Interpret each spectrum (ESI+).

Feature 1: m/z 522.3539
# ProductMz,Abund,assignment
86.0972,1,
104.1073,5,C5H14NO+
124.9995,1,C2H6O4P+
184.0727,26,C5H15NO4P+
258.1093,1,
339.2872,1,C21H39O3+
445.2682,1,
504.3438,12,C26H51NO6P+ (H2O lost)
520.6922,1,
522.3547,100,C26H53NO7P+ precursor
-> Lipid: LPC 18:1 (C26H52NO7P, [M+H]+). Double-bond position and branching are not determined. It comes off at 1.7 min.

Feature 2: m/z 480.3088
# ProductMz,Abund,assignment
104.1081,1,
124.9997,1,
155.0063,1,
240.1006,1,
265.2499,2,
308.2947,3,C20H38NO+
319.1944,4,
339.2897,41,C21H39O3+
419.2567,3,C21H40O6P+ (C2H7NO lost)
420.2898,3,
436.1700,1,
462.2960,13,C23H45NO6P+ (H2O lost)
480.3155,100,
-> Level 3: LPE 18:1 | C23H46NO7P | [M+H]+. It comes off at 1.8 min.

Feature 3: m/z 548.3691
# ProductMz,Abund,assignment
86.0983,1,
104.1074,8,C5H14NO+
125.0012,1,
162.9479,1,
184.0717,18,C5H15NO4P+
258.1043,1,
333.2760,1,
407.3123,1,
433.2091,1,
487.2723,2,
488.3127,1,
489.2364,21,
492.2843,1,
505.2784,1,
530.3345,1,
530.3563,3,C28H53NO6P+ (H2O lost)
530.3775,3,
548.3657,100,C28H55NO7P+ precursor
-> Level 3: LPC 20:2 | C28H54NO7P | [M+H]+. The chain is known only by its carbons and double bonds. It comes off at 1.9 min.

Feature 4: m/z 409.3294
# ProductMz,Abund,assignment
57.0748,4,
151.0756,11,C9H11O2+
163.0752,5,C10H11O2+
165.0912,13,C10H13O2+
177.0900,11,C11H13O2+
179.1100,5,
191.1058,6,C12H15O2+
205.1224,6,C13H17O2+
219.1374,4,C14H19O2+
247.1672,5,
251.1638,4,C15H23O3+
265.1759,4,
279.1963,10,C17H27O3+
293.2100,4,C18H29O3+
308.1949,4,
321.2392,6,
335.2565,8,C21H35O3+ (C4H10O lost)
409.3313,100,C25H45O4+ precursor
-> Ion C25H45O4+; neutral C25H44O4, RDBE 4; structure open. It comes off at 2.0 min.

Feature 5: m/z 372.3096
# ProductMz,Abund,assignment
67.0560,5,
81.0704,8,C6H9+
95.0860,11,C7H11+
109.1025,10,
123.1158,7,C9H15+
149.1318,5,C11H17+
151.1454,5,
161.1316,11,C12H17+
163.1484,11,C12H19+
175.1462,7,
179.1791,6,C13H23+
245.2263,62,C18H29+
263.2363,100,C18H31O+
283.2613,10,C18H35O2+ (C3H7NO2 lost)
337.2733,68,C21H37O3+ (H2O + NH3 lost)
355.1134,9,
355.2825,53,C21H39O4+ (NH3 lost)
372.3099,48,C21H42NO4+ precursor
-> Ion formula C21H42NO4+; adduct and structure open. Class: Fatty Acyls. Estimated probability 1.00. It comes off at 2.3 min.

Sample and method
Organism or sample type: Homo sapiens
Sample: material: plasma
Title: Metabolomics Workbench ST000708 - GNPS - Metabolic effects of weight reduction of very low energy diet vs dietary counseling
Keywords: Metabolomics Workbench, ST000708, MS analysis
